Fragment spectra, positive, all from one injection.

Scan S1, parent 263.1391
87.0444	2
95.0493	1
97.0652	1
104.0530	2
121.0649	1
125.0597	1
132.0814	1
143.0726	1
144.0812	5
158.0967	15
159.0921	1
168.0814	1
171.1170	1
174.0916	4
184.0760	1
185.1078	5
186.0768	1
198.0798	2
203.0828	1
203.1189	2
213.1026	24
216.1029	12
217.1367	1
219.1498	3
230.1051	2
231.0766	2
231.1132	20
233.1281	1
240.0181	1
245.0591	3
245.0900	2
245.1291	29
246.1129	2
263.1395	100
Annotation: Likely formula C14H18N2O3 ([M+H]+, ion C14H19N2O3+). (p = 0.90). Elutes at 2.9 min.
Fragment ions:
  87.0444 C4H7O2+
  95.0493 C6H7O+
  144.0812 C10H10N+
  158.0967 C11H12N+
  159.0921 C10H11N2+
  174.0916 C11H12NO+ (C3H7NO2 lost)
  185.1078 C12H13N2+ (C2H6O3 lost)
  203.1189 C12H15N2O+ (C2H4O2 lost)
  213.1026 C13H13N2O+ (CH6O2 lost)
  216.1029 C13H14NO2+ (CH5NO lost)
  219.1498 C13H19N2O+ (CO2 lost)
  231.1132 C13H15N2O2+ (CH4O lost)
  245.1291 C14H17N2O2+ (H2O lost)
  246.1129 C14H16NO3+ (NH3 lost)
  263.1395 C14H19N2O3+ precursor

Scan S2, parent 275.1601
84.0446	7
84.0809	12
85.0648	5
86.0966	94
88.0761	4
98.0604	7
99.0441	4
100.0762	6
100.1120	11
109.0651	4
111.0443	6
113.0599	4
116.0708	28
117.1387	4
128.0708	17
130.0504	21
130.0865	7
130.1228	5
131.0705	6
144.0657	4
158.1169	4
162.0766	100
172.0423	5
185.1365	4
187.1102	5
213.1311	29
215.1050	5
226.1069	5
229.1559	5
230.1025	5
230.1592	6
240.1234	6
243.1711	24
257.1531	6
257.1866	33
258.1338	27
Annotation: Likely formula C12H22N2O5 ([M+H]+, ion C12H23N2O5+). (p = 0.97). Elutes at 2.2 min.
Fragment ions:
  84.0446 C4H6NO+
  84.0809 C5H10N+
  85.0648 C5H9O+
  86.0966 C5H12N+
  98.0604 C5H8NO+
  100.0762 C5H10NO+
  100.1120 C6H14N+
  111.0443 C6H7O2+
  116.0708 C5H10NO2+
  117.1387 C6H17N2+
  128.0708 C6H10NO2+
  130.0504 C5H8NO3+
  130.0865 C6H12NO2+
  130.1228 C7H16NO+
  131.0705 C6H11O3+
  162.0766 C6H12NO4+
  226.1069 C11H16NO4+ (CH7NO lost)
  229.1559 C11H21N2O3+ (CH2O2 lost)
  230.1025 C10H16NO5+ (C2H7N lost)
  240.1234 C12H18NO4+ (H2O + NH3 lost)
  258.1338 C12H20NO5+ (NH3 lost)

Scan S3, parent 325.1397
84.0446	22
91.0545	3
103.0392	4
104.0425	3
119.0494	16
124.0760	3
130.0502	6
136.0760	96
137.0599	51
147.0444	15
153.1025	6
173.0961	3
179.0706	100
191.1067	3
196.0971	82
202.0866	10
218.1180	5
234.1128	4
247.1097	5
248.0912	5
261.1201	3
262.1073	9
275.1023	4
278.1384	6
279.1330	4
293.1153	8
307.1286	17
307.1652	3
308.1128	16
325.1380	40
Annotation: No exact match. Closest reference: Glutamyltyrosine, NC(CCC(O)=NC(Cc1ccc(O)cc1)C(=O)O)C(=O)O ([M+H]+ 311.1238), shifted by +14.0157 (+CH2). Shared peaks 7, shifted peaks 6. Likely C15H20N2O6, observed as [M+H]+. Suggests one more CH2 (methylated form or homolog). Treat the relationship as a lead only. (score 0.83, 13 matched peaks). Elutes at 3.1 min.
Fragment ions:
  84.0446 C4H6NO+
  91.0545 C7H7+
  119.0494 C8H7O+
  130.0502 C5H8NO3+
  136.0760 C8H10NO+
  137.0599 C8H9O2+
  147.0444 C9H7O2+
  179.0706 C10H11O3+
  196.0971 C10H14NO3+
  202.0866 C12H12NO2+
  248.0912 C13H14NO4+ (C2H7NO2 lost)
  262.1073 C14H16NO4+ (CH5NO2 lost)
  307.1286 C15H19N2O5+ (H2O lost)
  308.1128 C15H18NO6+ (NH3 lost)
  325.1380 C15H21N2O6+ precursor

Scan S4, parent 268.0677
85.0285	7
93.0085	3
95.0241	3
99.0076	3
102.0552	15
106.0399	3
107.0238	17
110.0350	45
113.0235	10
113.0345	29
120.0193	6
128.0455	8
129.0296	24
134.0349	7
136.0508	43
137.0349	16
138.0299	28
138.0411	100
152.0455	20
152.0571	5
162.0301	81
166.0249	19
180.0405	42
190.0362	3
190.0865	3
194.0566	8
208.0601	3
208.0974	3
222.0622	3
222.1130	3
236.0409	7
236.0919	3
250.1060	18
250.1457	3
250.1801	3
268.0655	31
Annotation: Likely formula C9H9N5O5 ([M+H]+, ion C9H10N5O5+). Likely class: Carboxylic acids and derivatives. (p = 1.00). Elutes at 2.3 min.
Fragment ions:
  85.0285 C4H5O2+
  107.0238 C5H3N2O+
  110.0350 C4H4N3O+
  113.0235 C5H5O3+
  113.0345 C4H5N2O2+
  128.0455 C4H6N3O2+
  129.0296 C4H5N2O3+
  134.0349 C6H4N3O+
  136.0508 C6H6N3O+
  137.0349 C6H5N2O2+
  138.0299 C5H4N3O2+
  152.0455 C6H6N3O2+
  152.0571 C5H6N5O+
  162.0301 C7H4N3O2+
  166.0249 C6H4N3O3+
  180.0405 C7H6N3O3+ (C2H4N2O2 lost)
  194.0566 C8H8N3O3+ (CH2N2O2 lost)
  236.0409 C8H6N5O4+ (CH4O lost)
  268.0655 C9H10N5O5+ precursor

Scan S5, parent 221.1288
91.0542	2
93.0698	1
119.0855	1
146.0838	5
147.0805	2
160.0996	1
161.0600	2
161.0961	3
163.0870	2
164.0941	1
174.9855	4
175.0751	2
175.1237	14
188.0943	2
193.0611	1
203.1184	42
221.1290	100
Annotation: Likely formula C12H16N2O2 ([M+H]+, ion C12H17N2O2+). (p = 0.74). Elutes at 2.4 min.
Fragment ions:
  91.0542 C7H7+
  146.0838 C9H10N2+•
  147.0805 C10H11O+ (C2H6N2O lost)
  161.0961 C11H13O+ (CH4N2O lost)
  163.0870 C9H11N2O+ (C3H6O lost)
  175.0751 C11H11O2+ (CH6N2 lost)
  175.1237 C11H15N2+ (CH2O2 lost)
  203.1184 C12H15N2O+ (H2O lost)
  221.1290 C12H17N2O2+ precursor

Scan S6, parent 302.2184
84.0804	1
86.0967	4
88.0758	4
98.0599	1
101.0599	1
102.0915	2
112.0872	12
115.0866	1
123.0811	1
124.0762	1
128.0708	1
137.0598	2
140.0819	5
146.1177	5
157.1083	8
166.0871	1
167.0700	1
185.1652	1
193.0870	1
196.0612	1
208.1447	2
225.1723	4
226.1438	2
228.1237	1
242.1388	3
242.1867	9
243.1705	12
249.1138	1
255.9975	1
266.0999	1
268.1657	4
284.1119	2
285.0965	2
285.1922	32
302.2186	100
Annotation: Likely formula C13H27N5O3 ([M+H]+, ion C13H28N5O3+). (p = 0.97). Elutes at 2.4 min.
Fragment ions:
  86.0967 C5H12N+
  88.0758 C4H10NO+
  102.0915 C5H12NO+
  112.0872 C5H10N3+
  115.0866 C5H11N2O+
  128.0708 C6H10NO2+
  137.0598 C8H9O2+
  140.0819 C6H10N3O+
  146.1177 C7H16NO2+
  157.1083 C6H13N4O+
  208.1447 C11H18N3O+ (C2H10N2O2 lost)
  242.1867 C12H24N3O2+ (CH4N2O lost)
  243.1705 C12H23N2O3+ (CH5N3 lost)
  285.1922 C13H25N4O3+ (NH3 lost)
  302.2186 C13H28N5O3+ precursor

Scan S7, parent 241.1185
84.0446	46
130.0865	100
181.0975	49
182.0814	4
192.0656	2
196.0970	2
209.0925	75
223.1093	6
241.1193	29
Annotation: Ion formula C11H17N2O4+; adduct and structure open. (p = 1.00). Elutes at 2.9 min.
Candidates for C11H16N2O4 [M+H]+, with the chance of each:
  COC(=O)C1CCCN1C(=O)C1CCC(=O)N1 (in silico) 13%
  not listed 87%
Fragment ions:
  84.0446 C4H6NO+
  130.0865 C6H12NO2+
  181.0975 C9H13N2O2+ (C2H4O2 lost)
  182.0814 C9H12NO3+ (C2H5NO lost)
  209.0925 C10H13N2O3+ (CH4O lost)
  241.1193 C11H17N2O4+ precursor

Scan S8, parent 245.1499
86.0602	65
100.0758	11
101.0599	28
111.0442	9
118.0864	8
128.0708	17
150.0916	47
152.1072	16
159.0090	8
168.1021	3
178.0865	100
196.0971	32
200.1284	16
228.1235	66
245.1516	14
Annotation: Ion formula C11H21N2O4+; adduct and structure open. (p = 0.99). Elutes at 2.7 min.
Fragment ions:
  86.0602 C4H8NO+
  100.0758 C5H10NO+
  101.0599 C5H9O2+
  111.0442 C6H7O2+
  118.0864 C5H12NO2+
  128.0708 C6H10NO2+
  150.0916 C9H12NO+ (C2H9NO3 lost)
  152.1072 C9H14NO+ (C2H7NO3 lost)
  178.0865 C10H12NO2+ (CH9NO2 lost)
  196.0971 C10H14NO3+ (CH7NO lost)
  200.1284 C10H18NO3+ (CH3NO lost)
  228.1235 C11H18NO4+ (NH3 lost)
  245.1516 C11H21N2O4+ precursor

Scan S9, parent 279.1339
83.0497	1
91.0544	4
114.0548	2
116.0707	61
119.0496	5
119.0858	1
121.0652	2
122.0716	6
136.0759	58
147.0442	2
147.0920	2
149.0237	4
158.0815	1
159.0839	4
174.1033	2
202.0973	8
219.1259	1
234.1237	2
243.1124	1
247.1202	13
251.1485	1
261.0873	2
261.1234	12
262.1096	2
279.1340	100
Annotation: C14H18N2O4, [M+H]+: tyrosyl-proline or an isomer (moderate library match). NC(Cc1ccc(O)cc1)C(=O)N1CCCC1C(=O)O. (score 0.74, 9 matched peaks). Elutes at 2.2 min.
Fragment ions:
  91.0544 C7H7+
  114.0548 C5H8NO2+
  116.0707 C5H10NO2+
  119.0496 C8H7O+
  121.0652 C8H9O+
  136.0759 C8H10NO+
  147.0442 C9H7O2+
  147.0920 C9H11N2+
  279.1340 C14H19N2O4+ precursor

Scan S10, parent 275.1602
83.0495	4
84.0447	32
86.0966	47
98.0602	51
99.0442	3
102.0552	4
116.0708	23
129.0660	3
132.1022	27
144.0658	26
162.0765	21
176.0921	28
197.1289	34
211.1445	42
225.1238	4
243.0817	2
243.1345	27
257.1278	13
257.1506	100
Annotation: Likely formula C12H22N2O5 ([M+H]+, ion C12H23N2O5+). Likely class: Carboxylic acids and derivatives. (p = 0.99). Elutes at 2.8 min.
Fragment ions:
  83.0495 C5H7O+
  84.0447 C4H6NO+
  86.0966 C5H12N+
  98.0602 C5H8NO+
  102.0552 C4H8NO2+
  116.0708 C5H10NO2+
  132.1022 C6H14NO2+
  144.0658 C6H10NO3+
  162.0765 C6H12NO4+
  176.0921 C7H14NO4+ (C5H9NO lost)
  197.1289 C10H17N2O2+ (C2H6O3 lost)
  211.1445 C11H19N2O2+ (CH2O2 + H2O lost)
  225.1238 C11H17N2O3+ (CH6O2 lost)
  243.1345 C11H19N2O4+ (CH4O lost)
  257.1506 C12H21N2O4+ (H2O lost)

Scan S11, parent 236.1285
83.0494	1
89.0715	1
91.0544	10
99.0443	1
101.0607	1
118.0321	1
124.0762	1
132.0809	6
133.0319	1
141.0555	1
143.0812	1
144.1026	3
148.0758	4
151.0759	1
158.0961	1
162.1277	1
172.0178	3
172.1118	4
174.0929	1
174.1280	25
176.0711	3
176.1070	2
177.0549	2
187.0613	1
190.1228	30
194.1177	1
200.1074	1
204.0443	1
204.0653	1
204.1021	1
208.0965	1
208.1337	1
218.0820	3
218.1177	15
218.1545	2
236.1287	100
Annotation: Likely formula C13H17NO3 ([M+H]+, ion C13H18NO3+). (p = 0.93). Elutes at 2.9 min.
Fragment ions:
  91.0544 C7H7+
  132.0809 C9H10N+
  144.1026 C7H14NO2+ (C6H4O lost)
  148.0758 C9H10NO+ (C4H8O2 lost)
  172.1118 C12H14N+ (CH2O2 + H2O lost)
  174.1280 C12H16N+ (CH2O3 lost)
  176.0711 C10H10NO2+ (C3H8O lost)
  176.1070 C11H14NO+ (C2H4O2 lost)
  177.0549 C10H9O3+ (C3H9N lost)
  190.1228 C12H16NO+ (CH2O2 lost)
  218.1177 C13H16NO2+ (H2O lost)
  236.1287 C13H18NO3+ precursor

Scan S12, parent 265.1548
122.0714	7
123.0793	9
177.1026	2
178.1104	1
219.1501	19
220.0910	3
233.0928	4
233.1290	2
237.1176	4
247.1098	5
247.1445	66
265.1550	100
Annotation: Likely formula C14H20N2O3 ([M+H]+, ion C14H21N2O3+). (p = 0.92). Elutes at 3.1 min.
Fragment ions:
  219.1501 C13H19N2O+ (CH2O2 lost)
  247.1445 C14H19N2O2+ (H2O lost)
  265.1550 C14H21N2O3+ precursor

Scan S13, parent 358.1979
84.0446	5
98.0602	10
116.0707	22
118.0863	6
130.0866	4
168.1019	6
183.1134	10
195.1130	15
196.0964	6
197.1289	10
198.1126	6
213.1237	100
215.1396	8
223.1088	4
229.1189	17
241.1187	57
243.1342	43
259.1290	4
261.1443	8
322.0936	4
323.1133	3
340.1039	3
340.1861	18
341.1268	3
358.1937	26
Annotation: Ion C16H28N3O6+; neutral C16H27N3O6, RDBE 5; structure open. Elutes at 2.8 min.
Fragment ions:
  84.0446 C4H6NO+
  98.0602 C5H8NO+
  116.0707 C5H10NO2+
  118.0863 C5H12NO2+
  130.0866 C6H12NO2+
  168.1019 C9H14NO2+
  183.1134 C9H15N2O2+
  195.1130 C10H15N2O2+
  196.0964 C10H14NO3+
  197.1289 C10H17N2O2+
  198.1126 C10H16NO3+
  213.1237 C10H17N2O3+
  215.1396 C10H19N2O3+
  223.1088 C11H15N2O3+
  229.1189 C10H17N2O4+
  241.1187 C11H17N2O4+
  243.1342 C11H19N2O4+
  259.1290 C11H19N2O5+ (C5H9NO lost)
  261.1443 C11H21N2O5+ (C5H7NO lost)
  340.1861 C16H26N3O5+ (H2O lost)
  358.1937 C16H28N3O6+ precursor

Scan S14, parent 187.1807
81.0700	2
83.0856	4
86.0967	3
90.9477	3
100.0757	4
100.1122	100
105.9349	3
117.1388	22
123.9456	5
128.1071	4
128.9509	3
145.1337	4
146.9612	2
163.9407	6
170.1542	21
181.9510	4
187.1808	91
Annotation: Likely formula C10H22N2O ([M+H]+, ion C10H23N2O+). (p = 0.97). Elutes at 2.2 min.
Candidates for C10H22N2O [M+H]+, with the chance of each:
  N-(6-aminohexyl)butanamide, CCCC(=O)NCCCCCCN (in silico) 17%
  not listed 83%
Fragment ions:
  100.1122 C6H14N+ (C4H9NO lost)
  117.1388 C6H17N2+ (C4H6O lost)
  145.1337 C7H17N2O+ (C3H6 lost)
  170.1542 C10H20NO+ (NH3 lost)
  187.1808 C10H23N2O+ precursor

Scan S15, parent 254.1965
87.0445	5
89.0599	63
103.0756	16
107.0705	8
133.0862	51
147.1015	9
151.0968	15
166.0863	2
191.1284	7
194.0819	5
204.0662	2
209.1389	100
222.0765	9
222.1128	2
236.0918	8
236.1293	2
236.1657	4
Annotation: Likely formula C11H24O5 ([M+NH4]+, ion C11H28NO5+). (p = 0.92). Elutes at 2.5 min.
Fragment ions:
  87.0445 C4H7O2+
  89.0599 C4H9O2+
  103.0756 C5H11O2+
  107.0705 C4H11O3+
  133.0862 C6H13O3+
  151.0968 C6H15O4+
  191.1284 C9H19O4+ (C2H9NO lost)
  209.1389 C9H21O5+ (C2H7N lost)

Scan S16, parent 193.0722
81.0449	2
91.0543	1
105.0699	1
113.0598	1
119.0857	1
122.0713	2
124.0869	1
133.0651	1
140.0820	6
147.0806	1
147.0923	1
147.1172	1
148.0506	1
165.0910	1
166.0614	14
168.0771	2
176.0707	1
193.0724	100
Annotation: Ion formula C8H9N4O2+; adduct and structure open. (p = 0.96). Elutes at 2.4 min.
Candidates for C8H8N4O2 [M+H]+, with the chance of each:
  6,7-dimethyl-1H-pteridine-2,4-dione, Cc1nc2[nH]c(=O)[nH]c(=O)c2nc1C 23%
  7,8-dimethylpteridine-2,4-dione, Cc1cnc2c(=O)[nH]c(=O)nc-2n1C 16%
  1,6-dimethylpteridine-2,4-dione, Cc1cnc2c(n1)c(=O)[nH]c(=O)n2C 3%
  Cc1cn(C)c2nc(=O)[nH]c(=O)c-2n1 (in silico) 3%
  not listed 55%
Fragment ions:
  81.0449 C4H5N2+
  122.0713 C6H8N3+ (C2HNO2 lost)
  148.0506 C7H6N3O+ (CH3NO lost)
  166.0614 C7H8N3O2+ (HCN lost)
  193.0724 C8H9N4O2+ precursor

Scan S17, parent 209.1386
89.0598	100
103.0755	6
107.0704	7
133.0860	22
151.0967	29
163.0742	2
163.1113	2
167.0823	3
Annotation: Ion formula C9H21O5+; adduct and structure open. Likely class: Organooxygen compounds. (p = 1.00). Elutes at 2.5 min.
Fragment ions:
  89.0598 C4H9O2+
  103.0755 C5H11O2+
  107.0704 C4H11O3+
  133.0860 C6H13O3+ (C3H8O2 lost)
  151.0967 C6H15O4+ (C3H6O lost)

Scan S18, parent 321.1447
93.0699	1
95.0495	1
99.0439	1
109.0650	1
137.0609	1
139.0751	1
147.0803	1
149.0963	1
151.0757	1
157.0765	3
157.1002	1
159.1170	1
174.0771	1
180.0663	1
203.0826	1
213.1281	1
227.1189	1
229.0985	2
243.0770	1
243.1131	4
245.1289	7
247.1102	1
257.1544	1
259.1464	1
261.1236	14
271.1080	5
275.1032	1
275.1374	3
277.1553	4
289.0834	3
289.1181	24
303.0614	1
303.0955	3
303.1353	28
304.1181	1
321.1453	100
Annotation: Ion formula C16H21N2O5+; adduct and structure open. (p = 1.00). Elutes at 3.1 min.
Fragment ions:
  157.0765 C10H9N2+
  174.0771 C7H12NO4+
  203.0826 C11H11N2O2+
  229.0985 C13H13N2O2+ (C3H8O3 lost)
  243.1131 C14H15N2O2+ (C2H6O3 lost)
  245.1289 C14H17N2O2+ (C2H4O3 lost)
  261.1236 C14H17N2O3+ (C2H4O2 lost)
  271.1080 C15H15N2O3+ (CH6O2 lost)
  277.1553 C15H21N2O3+ (CO2 lost)
  289.1181 C15H17N2O4+ (CH4O lost)
  303.1353 C16H19N2O4+ (H2O lost)
  304.1181 C16H18NO5+ (NH3 lost)
  321.1453 C16H21N2O5+ precursor

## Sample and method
Organism or sample type: Pseudo-nitzschia delicatissima
Mass spectrometer: Q-Exactive
Material: culture dissolved organic matter
Extract: filtered (DOM)
Title: Pseudonitzschia Metabolomes
Accession: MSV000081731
